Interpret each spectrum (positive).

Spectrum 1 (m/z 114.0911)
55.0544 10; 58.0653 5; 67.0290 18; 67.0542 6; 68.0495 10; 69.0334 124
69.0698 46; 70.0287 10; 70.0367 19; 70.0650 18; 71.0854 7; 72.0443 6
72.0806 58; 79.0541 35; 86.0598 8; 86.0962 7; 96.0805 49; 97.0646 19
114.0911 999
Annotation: The ion is C6H12NO+. Confidence 1.00. RT 543 s.
Fragment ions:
55.0544 = C4H7+ (loss of C2H5NO)
58.0653 = C3H8N+ (loss of C3H4O)
67.0542 = C5H7+ (loss of CH5NO)
68.0495 = C4H6N+ (loss of C2H6O)
69.0334 = C4H5O+ (loss of C2H7N)
69.0698 = C5H9+ (loss of CH3NO)
70.0287 = C3H4NO+ (loss of C3H8)
70.0650 = C4H8N+ (loss of C2H4O)
71.0854 = C5H11+ (loss of HNCO)
72.0443 = C3H6NO+ (loss of C3H6)
72.0806 = C4H10N+ (loss of C2H2O)
79.0541 = C6H7+ (loss of H2O + NH3)
86.0598 = C4H8NO+ (loss of C2H4)
86.0962 = C5H12N+ (loss of CO)
96.0805 = C6H10N+ (loss of H2O)
97.0646 = C6H9O+ (loss of NH3)
114.0911 = C6H12NO+ (precursor)

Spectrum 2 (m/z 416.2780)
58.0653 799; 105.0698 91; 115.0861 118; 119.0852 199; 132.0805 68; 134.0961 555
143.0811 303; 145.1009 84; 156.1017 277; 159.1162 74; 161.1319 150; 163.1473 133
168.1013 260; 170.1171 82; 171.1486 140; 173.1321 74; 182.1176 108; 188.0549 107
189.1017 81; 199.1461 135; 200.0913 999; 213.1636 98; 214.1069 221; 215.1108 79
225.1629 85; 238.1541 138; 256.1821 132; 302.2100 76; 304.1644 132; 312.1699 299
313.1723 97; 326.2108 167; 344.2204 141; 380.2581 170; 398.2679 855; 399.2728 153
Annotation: Likely formula C25H37NO4 ([M+H]+, ion C25H38NO4+). Confidence 0.99. RT 543 s.
Fragment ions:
58.0653 = C3H8N+
105.0698 = C8H9+
119.0852 = C9H11+
132.0805 = C9H10N+
134.0961 = C9H12N+
145.1009 = C11H13+
156.1017 = C8H14NO2+
159.1162 = C12H15+
161.1319 = C12H17+
163.1473 = C12H19+
168.1013 = C9H14NO2+
170.1171 = C9H16NO2+
173.1321 = C13H17+
182.1176 = C10H16NO2+
200.0913 = C9H14NO4+
213.1636 = C16H21+
214.1069 = C10H16NO4+
225.1629 = C17H21+ (loss of C8H17NO4)
256.1821 = C18H24O+•
302.2100 = C19H28NO2+ (loss of C6H10O2)
326.2108 = C21H28NO2+ (loss of C4H10O2)
344.2204 = C21H30NO3+ (loss of C4H8O)
380.2581 = C25H34NO2+ (loss of 2 H2O)
398.2679 = C25H36NO3+ (loss of H2O)
Ranked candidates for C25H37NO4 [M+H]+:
CC1CC(C)C2C(C=CC(C3(C)OC3C)C2C(=O)C2=C(O)C(C(C)C)N(C)C2=O)C1: 27%
other: 73%

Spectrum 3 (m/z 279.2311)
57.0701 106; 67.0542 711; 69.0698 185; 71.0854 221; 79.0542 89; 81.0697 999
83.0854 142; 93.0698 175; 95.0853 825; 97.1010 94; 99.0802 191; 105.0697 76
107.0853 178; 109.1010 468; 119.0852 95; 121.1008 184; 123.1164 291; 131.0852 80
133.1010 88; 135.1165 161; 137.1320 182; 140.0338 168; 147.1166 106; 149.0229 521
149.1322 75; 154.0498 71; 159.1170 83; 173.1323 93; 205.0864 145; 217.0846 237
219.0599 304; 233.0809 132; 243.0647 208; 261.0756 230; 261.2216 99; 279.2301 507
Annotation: The ion is C18H31O2+. Possibly formed in the source. Confidence 1.00. RT 543 s.
Fragment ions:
57.0701 = C4H9+
67.0542 = C5H7+
69.0698 = C5H9+
71.0854 = C5H11+
79.0542 = C6H7+
81.0697 = C6H9+ (loss of C12H22O2)
83.0854 = C6H11+ (loss of C12H20O2)
93.0698 = C7H9+ (loss of C11H22O2)
95.0853 = C7H11+ (loss of C11H20O2)
97.1010 = C7H13+ (loss of C11H18O2)
99.0802 = C6H11O+ (loss of C12H20O)
105.0697 = C8H9+ (loss of C10H22O2)
107.0853 = C8H11+ (loss of C10H20O2)
109.1010 = C8H13+ (loss of C10H18O2)
119.0852 = C9H11+ (loss of C9H20O2)
121.1008 = C9H13+ (loss of C9H18O2)
123.1164 = C9H15+ (loss of C9H16O2)
131.0852 = C10H11+ (loss of C8H20O2)
133.1010 = C10H13+ (loss of C8H18O2)
135.1165 = C10H15+ (loss of C8H16O2)
137.1320 = C10H17+ (loss of C8H14O2)
147.1166 = C11H15+ (loss of C7H16O2)
149.1322 = C11H17+ (loss of C7H14O2)
279.2301 = C18H31O2+ (precursor)

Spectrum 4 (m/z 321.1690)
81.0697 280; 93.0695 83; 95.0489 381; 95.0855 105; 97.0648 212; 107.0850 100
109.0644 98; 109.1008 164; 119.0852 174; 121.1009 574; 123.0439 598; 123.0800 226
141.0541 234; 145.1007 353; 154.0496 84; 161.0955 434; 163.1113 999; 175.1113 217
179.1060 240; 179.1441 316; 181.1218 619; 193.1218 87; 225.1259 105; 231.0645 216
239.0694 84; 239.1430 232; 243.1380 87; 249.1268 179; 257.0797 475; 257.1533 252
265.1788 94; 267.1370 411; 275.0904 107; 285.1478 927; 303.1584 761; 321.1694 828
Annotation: Likely formula C18H24O5 ([M+H]+, ion C18H25O5+). Confidence 0.93. RT 544 s.
Fragment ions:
81.0697 = C6H9+
93.0695 = C7H9+
95.0489 = C6H7O+
95.0855 = C7H11+
97.0648 = C6H9O+
107.0850 = C8H11+
109.0644 = C7H9O+
109.1008 = C8H13+
119.0852 = C9H11+
121.1009 = C9H13+
123.0439 = C7H7O2+ (loss of C11H18O3)
123.0800 = C8H11O+ (loss of C10H14O4)
141.0541 = C7H9O3+ (loss of C11H16O2)
145.1007 = C11H13+ (loss of C7H12O5)
161.0955 = C11H13O+ (loss of C7H12O4)
163.1113 = C11H15O+ (loss of C7H10O4)
175.1113 = C12H15O+ (loss of C6H10O4)
179.1060 = C11H15O2+ (loss of C7H10O3)
181.1218 = C11H17O2+ (loss of C7H8O3)
193.1218 = C12H17O2+ (loss of C6H8O3)
225.1259 = C16H17O+ (loss of C2H8O4)
239.1430 = C17H19O+ (loss of CH6O4)
243.1380 = C16H19O2+ (loss of C2H6O3)
249.1268 = C18H17O+ (loss of H8O4)
257.1533 = C17H21O2+ (loss of CH2O2 + H2O)
265.1788 = C16H25O3+ (loss of C2O2)
267.1370 = C18H19O2+ (loss of 3 H2O)
285.1478 = C18H21O3+ (loss of 2 H2O)
303.1584 = C18H23O4+ (loss of H2O)
321.1694 = C18H25O5+ (precursor)
Ranked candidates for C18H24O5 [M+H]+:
CC12CCC3C(CCC4(O)C(O)C(=O)C=CC34O)C1CCC2=O: 4%
Tricycloalternarene L, CC(CCC(=O)O)C1=CCC2(C)OC3=C(CC12)C(=O)CCC3O: 3%
Tricycloalternarene a, CC(CCC(=O)O)C1=CCC2(C)OC3=C(CC12)C(=O)C(O)CC3: 3%
other: 90%

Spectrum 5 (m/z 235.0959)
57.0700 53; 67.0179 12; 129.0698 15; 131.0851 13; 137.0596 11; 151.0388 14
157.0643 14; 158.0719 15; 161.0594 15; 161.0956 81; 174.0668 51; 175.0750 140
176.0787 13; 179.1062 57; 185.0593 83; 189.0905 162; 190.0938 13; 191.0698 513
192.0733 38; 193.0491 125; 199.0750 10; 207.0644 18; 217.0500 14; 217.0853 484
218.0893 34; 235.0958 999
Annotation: Likely formula C13H14O4 ([M+H]+, ion C13H15O4+). Confidence 0.83. RT 545 s.
Fragment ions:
57.0700 = C4H9+ (loss of C9H6O4)
161.0956 = C11H13O+ (loss of C2H2O3)
175.0750 = C11H11O2+ (loss of C2H4O2)
179.1062 = C11H15O2+ (loss of C2O2)
185.0593 = C12H9O2+ (loss of CH6O2)
189.0905 = C12H13O2+ (loss of CH2O2)
191.0698 = C11H11O3+ (loss of C2H4O)
193.0491 = C10H9O4+ (loss of C3H6)
217.0853 = C13H13O3+ (loss of H2O)
235.0958 = C13H15O4+ (precursor)

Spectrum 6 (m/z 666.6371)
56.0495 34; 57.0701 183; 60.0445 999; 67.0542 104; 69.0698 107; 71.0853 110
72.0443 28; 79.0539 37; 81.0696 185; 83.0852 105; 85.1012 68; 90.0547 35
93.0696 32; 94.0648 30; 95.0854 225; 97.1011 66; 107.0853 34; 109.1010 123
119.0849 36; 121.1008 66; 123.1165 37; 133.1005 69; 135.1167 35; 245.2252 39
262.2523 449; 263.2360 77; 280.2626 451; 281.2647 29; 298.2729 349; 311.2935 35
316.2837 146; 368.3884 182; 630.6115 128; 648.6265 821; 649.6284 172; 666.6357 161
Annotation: Likely formula C42H83NO4 ([M+H]+, ion C42H84NO4+). Confidence 0.98. RT 545 s.
Fragment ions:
57.0701 = C4H9+
60.0445 = C2H6NO+
67.0542 = C5H7+
69.0698 = C5H9+
71.0853 = C5H11+
81.0696 = C6H9+
83.0852 = C6H11+
85.1012 = C6H13+
95.0854 = C7H11+
97.1011 = C7H13+
109.1010 = C8H13+
121.1008 = C9H13+
133.1005 = C10H13+
262.2523 = C18H32N+
263.2360 = C18H31O+
280.2626 = C18H34NO+
298.2729 = C18H36NO2+
316.2837 = C18H38NO3+
368.3884 = C24H50NO+
648.6265 = C42H82NO3+ (loss of H2O)
666.6357 = C42H84NO4+ (precursor)

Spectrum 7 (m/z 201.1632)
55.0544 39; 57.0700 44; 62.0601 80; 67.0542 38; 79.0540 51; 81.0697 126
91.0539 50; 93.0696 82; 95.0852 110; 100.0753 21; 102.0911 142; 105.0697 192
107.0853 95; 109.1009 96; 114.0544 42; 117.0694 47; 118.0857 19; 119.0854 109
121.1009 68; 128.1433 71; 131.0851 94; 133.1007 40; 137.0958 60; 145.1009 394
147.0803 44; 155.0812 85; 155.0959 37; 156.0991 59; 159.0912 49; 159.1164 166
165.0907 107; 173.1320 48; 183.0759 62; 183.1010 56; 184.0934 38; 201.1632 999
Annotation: The ion is C15H21+. Confidence 1.00. RT 546 s.
Fragment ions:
55.0544 = C4H7+ (loss of C11H14)
57.0700 = C4H9+ (loss of C11H12)
67.0542 = C5H7+ (loss of C10H14)
79.0540 = C6H7+ (loss of C9H14)
81.0697 = C6H9+ (loss of C9H12)
91.0539 = C7H7+ (loss of C8H14)
93.0696 = C7H9+ (loss of C8H12)
95.0852 = C7H11+ (loss of C8H10)
105.0697 = C8H9+ (loss of C7H12)
107.0853 = C8H11+ (loss of C7H10)
109.1009 = C8H13+ (loss of C7H8)
117.0694 = C9H9+ (loss of C6H12)
119.0854 = C9H11+ (loss of C6H10)
121.1009 = C9H13+ (loss of C6H8)
131.0851 = C10H11+ (loss of C5H10)
133.1007 = C10H13+ (loss of C5H8)
145.1009 = C11H13+ (loss of C4H8)
159.1164 = C12H15+ (loss of C3H6)
173.1320 = C13H17+ (loss of C2H4)
201.1632 = C15H21+ (precursor)

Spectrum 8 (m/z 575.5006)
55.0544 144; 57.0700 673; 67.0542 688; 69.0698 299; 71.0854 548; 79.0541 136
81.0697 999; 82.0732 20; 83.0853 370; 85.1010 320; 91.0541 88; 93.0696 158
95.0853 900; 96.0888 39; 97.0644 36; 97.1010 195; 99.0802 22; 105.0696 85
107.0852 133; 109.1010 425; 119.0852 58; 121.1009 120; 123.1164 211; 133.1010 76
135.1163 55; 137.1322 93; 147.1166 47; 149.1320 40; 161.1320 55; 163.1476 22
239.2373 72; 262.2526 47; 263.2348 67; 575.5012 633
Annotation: The ion is C37H67O4+. Confidence 1.00. RT 546 s.
Fragment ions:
55.0544 = C4H7+
57.0700 = C4H9+
67.0542 = C5H7+
69.0698 = C5H9+
71.0854 = C5H11+
79.0541 = C6H7+
81.0697 = C6H9+
83.0853 = C6H11+
85.1010 = C6H13+
91.0541 = C7H7+
93.0696 = C7H9+
95.0853 = C7H11+
97.1010 = C7H13+
105.0696 = C8H9+
107.0852 = C8H11+
109.1010 = C8H13+
119.0852 = C9H11+
121.1009 = C9H13+
123.1164 = C9H15+
133.1010 = C10H13+
135.1163 = C10H15+
137.1322 = C10H17+
147.1166 = C11H15+
149.1320 = C11H17+
161.1320 = C12H17+
239.2373 = C16H31O+
575.5012 = C37H67O4+ (precursor)

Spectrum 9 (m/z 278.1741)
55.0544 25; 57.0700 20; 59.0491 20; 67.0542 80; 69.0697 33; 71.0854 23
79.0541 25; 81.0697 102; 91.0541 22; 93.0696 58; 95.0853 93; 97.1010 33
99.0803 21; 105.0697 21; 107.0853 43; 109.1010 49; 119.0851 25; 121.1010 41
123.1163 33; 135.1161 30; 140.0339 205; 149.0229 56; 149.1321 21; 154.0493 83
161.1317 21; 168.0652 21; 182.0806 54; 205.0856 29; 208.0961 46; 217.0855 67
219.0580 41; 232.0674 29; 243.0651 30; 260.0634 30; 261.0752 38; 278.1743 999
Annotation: Likely formula C16H23NO3 ([M+H]+, ion C16H24NO3+). Confidence 0.98. RT 546 s.
Fragment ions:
55.0544 = C4H7+
57.0700 = C4H9+
59.0491 = C3H7O+
67.0542 = C5H7+
69.0697 = C5H9+
71.0854 = C5H11+
79.0541 = C6H7+ (loss of C10H17NO3)
81.0697 = C6H9+ (loss of C10H15NO3)
91.0541 = C7H7+ (loss of C9H17NO3)
93.0696 = C7H9+ (loss of C9H15NO3)
95.0853 = C7H11+ (loss of C9H13NO3)
97.1010 = C7H13+ (loss of C9H11NO3)
99.0803 = C6H11O+ (loss of C10H13NO2)
105.0697 = C8H9+ (loss of C8H15NO3)
107.0853 = C8H11+ (loss of C8H13NO3)
109.1010 = C8H13+ (loss of C8H11NO3)
119.0851 = C9H11+ (loss of C7H13NO3)
121.1010 = C9H13+ (loss of C7H11NO3)
123.1163 = C9H15+ (loss of C7H9NO3)
135.1161 = C10H15+ (loss of C6H9NO3)
140.0339 = C6H6NO3+ (loss of C10H18)
149.0229 = C8H5O3+ (loss of C8H19N)
149.1321 = C11H17+ (loss of C5H7NO3)
154.0493 = C7H8NO3+ (loss of C9H16)
161.1317 = C12H17+ (loss of C4H7NO3)
168.0652 = C8H10NO3+ (loss of C8H14)
182.0806 = C9H12NO3+ (loss of C7H12)
205.0856 = C12H13O3+ (loss of C4H11N)
208.0961 = C11H14NO3+ (loss of C5H10)
278.1743 = C16H24NO3+ (precursor)
Ranked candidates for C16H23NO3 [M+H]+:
Cordypyridone B, C=CC1(C)CC(C)CC(C)C1c1c(O)ccn(O)c1=O: 18%
CC1CC(C)C2c3c(ccn(O)c3=O)OC(C)C2(C)C1: 8%
Asperpyridone A, COn1ccc2c(c1=O)C1C(C)CC(C)CC1C(C)O2: 4%
Hypocrellutin A, CC1CC(C)C2c3c(ccn(O)c3=O)OC(C)(C1)C2C: 4%
Methyl pyridoxatin, C=CC1CC(C)CC(C)C1c1c(O)ccn(OC)c1=O: 3%
other: 63%

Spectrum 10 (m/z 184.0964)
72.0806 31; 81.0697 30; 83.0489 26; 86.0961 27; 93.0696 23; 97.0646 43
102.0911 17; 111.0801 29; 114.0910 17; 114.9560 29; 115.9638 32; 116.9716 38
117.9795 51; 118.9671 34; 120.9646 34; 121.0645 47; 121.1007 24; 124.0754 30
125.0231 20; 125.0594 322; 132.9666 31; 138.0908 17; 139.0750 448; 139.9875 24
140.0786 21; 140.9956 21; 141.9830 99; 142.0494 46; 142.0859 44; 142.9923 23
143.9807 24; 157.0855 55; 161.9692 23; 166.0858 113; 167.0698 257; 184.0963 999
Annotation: The ion is C9H14NO3+. Confidence 0.99. RT 548 s.
Fragment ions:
72.0806 = C4H10N+ (loss of C5H4O3)
81.0697 = C6H9+ (loss of C3H5NO3)
83.0489 = C5H7O+ (loss of C4H7NO2)
86.0961 = C5H12N+ (loss of C4H2O3)
93.0696 = C7H9+ (loss of C2H5NO3)
97.0646 = C6H9O+ (loss of C3H5NO2)
111.0801 = C7H11O+ (loss of C2H3NO2)
121.0645 = C8H9O+ (loss of CH5NO2)
124.0754 = C7H10NO+ (loss of C2H4O2)
125.0231 = C6H5O3+ (loss of C3H9N)
125.0594 = C7H9O2+ (loss of C2H5NO)
139.0750 = C8H11O2+ (loss of CH3NO)
142.0494 = C6H8NO3+ (loss of C3H6)
142.0859 = C7H12NO2+ (loss of C2H2O)
157.0855 = C8H13O3+ (loss of HCN)
166.0858 = C9H12NO2+ (loss of H2O)
167.0698 = C9H11O3+ (loss of NH3)
184.0963 = C9H14NO3+ (precursor)
Ranked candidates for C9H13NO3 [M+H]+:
3-Aipta, CC(=O)C1=C(O)C(C(C)C)NC1=O: 10%
other: 90%

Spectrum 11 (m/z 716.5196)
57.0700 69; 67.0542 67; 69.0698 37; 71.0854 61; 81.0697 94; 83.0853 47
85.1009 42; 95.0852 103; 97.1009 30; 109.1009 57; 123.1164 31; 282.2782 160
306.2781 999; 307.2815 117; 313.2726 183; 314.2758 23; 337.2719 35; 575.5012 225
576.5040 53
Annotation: Lipid PE 34:2 (C39H74NO8P, [M+H]+); chains and positions are not fixed. Confidence 0.95. RT 548 s.
Fragment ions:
57.0700 = C4H9+
67.0542 = C5H7+
71.0854 = C5H11+
81.0697 = C6H9+
83.0853 = C6H11+
85.1009 = C6H13+
95.0852 = C7H11+
109.1009 = C8H13+
282.2782 = C18H36NO+
306.2781 = C20H36NO+
313.2726 = C19H37O3+
575.5012 = C37H67O4+ (loss of C2H8NO4P)

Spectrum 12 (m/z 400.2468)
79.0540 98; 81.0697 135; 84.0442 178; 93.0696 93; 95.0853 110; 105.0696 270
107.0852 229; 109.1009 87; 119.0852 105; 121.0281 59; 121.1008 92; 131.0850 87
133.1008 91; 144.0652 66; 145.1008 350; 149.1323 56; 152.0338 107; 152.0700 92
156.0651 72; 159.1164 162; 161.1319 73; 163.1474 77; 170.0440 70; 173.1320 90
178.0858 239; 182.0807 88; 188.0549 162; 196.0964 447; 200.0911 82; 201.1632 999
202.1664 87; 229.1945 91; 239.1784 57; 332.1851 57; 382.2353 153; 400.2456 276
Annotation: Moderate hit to Altersetin, CC=CC=CC1C=CC2CC(C)CCC2C1(C)C(O)=C1C(=O)C(C(C)O)N=C1O; C24H33NO4 as [M+H]+. The formula is firmer than the structure. Alternative with the same formula: CC=CC=CC1C=CC2CC(C)CCC2C1(C)C(=O)c1c(O)[nH]c(C(C)O)c1O. RT 549 s.
Fragment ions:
79.0540 = C6H7+
81.0697 = C6H9+
84.0442 = C4H6NO+
93.0696 = C7H9+
95.0853 = C7H11+
105.0696 = C8H9+
107.0852 = C8H11+
109.1009 = C8H13+
119.0852 = C9H11+
121.0281 = C7H5O2+
121.1008 = C9H13+
131.0850 = C10H11+
133.1008 = C10H13+
145.1008 = C11H13+
152.0338 = C7H6NO3+
152.0700 = C8H10NO2+
156.0651 = C7H10NO3+
159.1164 = C12H15+
161.1319 = C12H17+
163.1474 = C12H19+
170.0440 = C7H8NO4+
173.1320 = C13H17+
178.0858 = C10H12NO2+
182.0807 = C9H12NO3+
196.0964 = C10H14NO3+
201.1632 = C15H21+ (loss of C9H13NO4)
332.1851 = C19H26NO4+ (loss of C5H8)
382.2353 = C24H32NO3+ (loss of H2O)
400.2456 = C24H34NO4+ (precursor)

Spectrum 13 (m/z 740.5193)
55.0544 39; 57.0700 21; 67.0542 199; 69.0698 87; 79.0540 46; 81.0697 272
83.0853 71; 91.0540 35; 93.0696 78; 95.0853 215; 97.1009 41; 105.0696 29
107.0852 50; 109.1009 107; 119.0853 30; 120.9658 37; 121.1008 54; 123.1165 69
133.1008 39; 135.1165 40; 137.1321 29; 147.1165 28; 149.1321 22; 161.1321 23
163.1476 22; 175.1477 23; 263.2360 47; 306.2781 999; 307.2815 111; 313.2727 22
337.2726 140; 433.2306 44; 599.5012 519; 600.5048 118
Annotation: [M+H]+ of PE 36:4, C41H74NO8P (rule-based lipid annotation). RT 549 s.
Fragment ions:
67.0542 = C5H7+
69.0698 = C5H9+
79.0540 = C6H7+
81.0697 = C6H9+
83.0853 = C6H11+
93.0696 = C7H9+
95.0853 = C7H11+
97.1009 = C7H13+
107.0852 = C8H11+
109.1009 = C8H13+
121.1008 = C9H13+
123.1165 = C9H15+
135.1165 = C10H15+
263.2360 = C18H31O+
306.2781 = C20H36NO+
337.2726 = C21H37O3+
599.5012 = C39H67O4+ (loss of C2H8NO4P)

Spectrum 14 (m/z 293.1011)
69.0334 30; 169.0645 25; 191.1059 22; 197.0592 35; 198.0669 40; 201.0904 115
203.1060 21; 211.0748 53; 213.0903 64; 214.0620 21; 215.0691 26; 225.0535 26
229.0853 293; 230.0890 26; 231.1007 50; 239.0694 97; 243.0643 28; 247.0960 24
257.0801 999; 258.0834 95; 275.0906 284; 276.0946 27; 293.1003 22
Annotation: Putatively Altenuene (C15H16O6, [M+H]+): CC12CC(O)C(O)C=C1c1cc(OC)cc(O)c1C(=O)O2. RT 549 s.
Fragment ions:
69.0334 = C4H5O+
169.0645 = C12H9O+ (loss of C3H8O5)
191.1059 = C12H15O2+ (loss of C3H2O4)
197.0592 = C13H9O2+ (loss of C2H8O4)
201.0904 = C13H13O2+ (loss of C2H4O4)
203.1060 = C13H15O2+ (loss of C2H2O4)
211.0748 = C14H11O2+ (loss of CH6O4)
213.0903 = C14H13O2+ (loss of CH4O4)
215.0691 = C13H11O3+ (loss of C2H6O3)
225.0535 = C14H9O3+ (loss of CH8O3)
229.0853 = C14H13O3+ (loss of CH2O2 + H2O)
231.1007 = C14H15O3+ (loss of CH2O3)
239.0694 = C15H11O3+ (loss of 3 H2O)
257.0801 = C15H13O4+ (loss of 2 H2O)
275.0906 = C15H15O5+ (loss of H2O)
293.1003 = C15H17O6+ (precursor)

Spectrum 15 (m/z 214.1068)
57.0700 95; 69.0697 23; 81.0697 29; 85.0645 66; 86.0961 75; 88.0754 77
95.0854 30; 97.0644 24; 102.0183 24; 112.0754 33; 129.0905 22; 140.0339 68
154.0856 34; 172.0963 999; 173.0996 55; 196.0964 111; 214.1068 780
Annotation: The ion is C10H16NO4+. Possibly formed in the source. Confidence 1.00. RT 550 s.
Fragment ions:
57.0700 = C4H9+ (loss of C6H7NO4)
85.0645 = C5H9O+ (loss of C5H7NO3)
86.0961 = C5H12N+ (loss of C5H4O4)
88.0754 = C4H10NO+ (loss of C6H6O3)
140.0339 = C6H6NO3+ (loss of C4H10O)
172.0963 = C8H14NO3+ (loss of C2H2O)
196.0964 = C10H14NO3+ (loss of H2O)
214.1068 = C10H16NO4+ (precursor)

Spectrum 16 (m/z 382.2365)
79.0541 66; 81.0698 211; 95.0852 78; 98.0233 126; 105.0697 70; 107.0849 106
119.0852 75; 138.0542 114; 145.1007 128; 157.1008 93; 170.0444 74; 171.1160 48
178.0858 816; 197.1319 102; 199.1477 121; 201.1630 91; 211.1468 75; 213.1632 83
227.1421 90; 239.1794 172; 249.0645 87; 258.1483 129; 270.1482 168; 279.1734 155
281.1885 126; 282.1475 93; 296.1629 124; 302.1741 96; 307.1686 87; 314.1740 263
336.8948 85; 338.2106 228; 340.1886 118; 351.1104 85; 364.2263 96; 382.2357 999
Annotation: The ion is C24H32NO3+. Confidence 0.99. RT 551 s.
Fragment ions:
79.0541 = C6H7+
81.0698 = C6H9+
95.0852 = C7H11+
98.0233 = C4H4NO2+
105.0697 = C8H9+
107.0849 = C8H11+
119.0852 = C9H11+
138.0542 = C7H8NO2+
145.1007 = C11H13+
157.1008 = C12H13+
171.1160 = C13H15+
178.0858 = C10H12NO2+
197.1319 = C15H17+ (loss of C9H15NO3)
199.1477 = C15H19+ (loss of C9H13NO3)
201.1630 = C15H21+ (loss of C9H11NO3)
211.1468 = C16H19+ (loss of C8H13NO3)
213.1632 = C16H21+ (loss of C8H11NO3)
227.1421 = C16H19O+ (loss of C8H13NO2)
239.1794 = C18H23+ (loss of C6H9NO3)
258.1483 = C16H20NO2+ (loss of C8H12O)
270.1482 = C17H20NO2+ (loss of C7H12O)
279.1734 = C20H23O+ (loss of C4H9NO2)
281.1885 = C20H25O+ (loss of C4H7NO2)
282.1475 = C18H20NO2+ (loss of C6H12O)
296.1629 = C19H22NO2+ (loss of C5H10O)
302.1741 = C18H24NO3+ (loss of C6H8)
307.1686 = C21H23O2+ (loss of C3H9NO)
314.1740 = C19H24NO3+ (loss of C5H8)
338.2106 = C22H28NO2+ (loss of C2H4O)
340.1886 = C21H26NO3+ (loss of C3H6)
364.2263 = C24H30NO2+ (loss of H2O)
382.2357 = C24H32NO3+ (precursor)

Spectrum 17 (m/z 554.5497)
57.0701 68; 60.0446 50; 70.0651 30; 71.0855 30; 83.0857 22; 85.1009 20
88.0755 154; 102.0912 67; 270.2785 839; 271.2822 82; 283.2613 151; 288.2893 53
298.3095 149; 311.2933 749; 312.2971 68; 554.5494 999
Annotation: The ion is C35H72NO3+. Confidence 0.99. RT 552 s.
Fragment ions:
57.0701 = C4H9+
270.2785 = C17H36NO+
283.2613 = C18H35O2+
288.2893 = C17H38NO2+
298.3095 = C19H40NO+
311.2933 = C20H39O2+
554.5494 = C35H72NO3+ (precursor)

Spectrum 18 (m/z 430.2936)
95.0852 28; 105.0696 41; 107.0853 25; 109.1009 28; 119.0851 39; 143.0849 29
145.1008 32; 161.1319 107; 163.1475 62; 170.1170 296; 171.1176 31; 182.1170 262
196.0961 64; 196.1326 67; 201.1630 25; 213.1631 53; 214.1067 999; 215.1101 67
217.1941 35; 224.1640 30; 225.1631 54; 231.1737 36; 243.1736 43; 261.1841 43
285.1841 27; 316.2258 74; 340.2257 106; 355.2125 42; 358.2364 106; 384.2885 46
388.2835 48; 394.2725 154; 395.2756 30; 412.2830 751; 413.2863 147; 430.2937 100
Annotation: [M+H]+ of C26H39NO4; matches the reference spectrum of CCC(C)c1c(O)c(C(=O)C2C3C(C)CC(C)CC3C=CC2C2(C)OC2C)c(O)n1C. RT 553 s.
Fragment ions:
95.0852 = C7H11+
105.0696 = C8H9+
107.0853 = C8H11+
109.1009 = C8H13+
119.0851 = C9H11+
143.0849 = C11H11+
145.1008 = C11H13+
161.1319 = C12H17+
163.1475 = C12H19+
170.1170 = C9H16NO2+
182.1170 = C10H16NO2+
196.0961 = C10H14NO3+
196.1326 = C11H18NO2+
201.1630 = C15H21+
213.1631 = C16H21+
214.1067 = C10H16NO4+
217.1941 = C16H25+
224.1640 = C13H22NO2+
225.1631 = C17H21+
231.1737 = C16H23O+ (loss of C10H17NO3)
243.1736 = C17H23O+ (loss of C9H17NO3)
261.1841 = C17H25O2+ (loss of C9H15NO2)
285.1841 = C19H25O2+ (loss of C7H15NO2)
316.2258 = C20H30NO2+ (loss of C6H10O2)
340.2257 = C22H30NO2+ (loss of C4H10O2)
358.2364 = C22H32NO3+ (loss of C4H8O)
384.2885 = C25H38NO2+ (loss of CH2O2)
388.2835 = C24H38NO3+ (loss of C2H2O)
394.2725 = C26H36NO2+ (loss of 2 H2O)
412.2830 = C26H38NO3+ (loss of H2O)
430.2937 = C26H40NO4+ (precursor)

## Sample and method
Instrument: Q Exactive
Study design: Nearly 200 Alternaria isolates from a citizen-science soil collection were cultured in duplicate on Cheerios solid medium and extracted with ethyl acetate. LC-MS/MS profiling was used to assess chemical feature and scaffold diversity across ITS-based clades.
Time: 3 weeks
Run type: medium control
Material: fungal culture extract
Method: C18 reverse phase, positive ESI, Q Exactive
Extract: ethyl acetate
Data set: Chemical and Genetic Fungal Diversity
Repository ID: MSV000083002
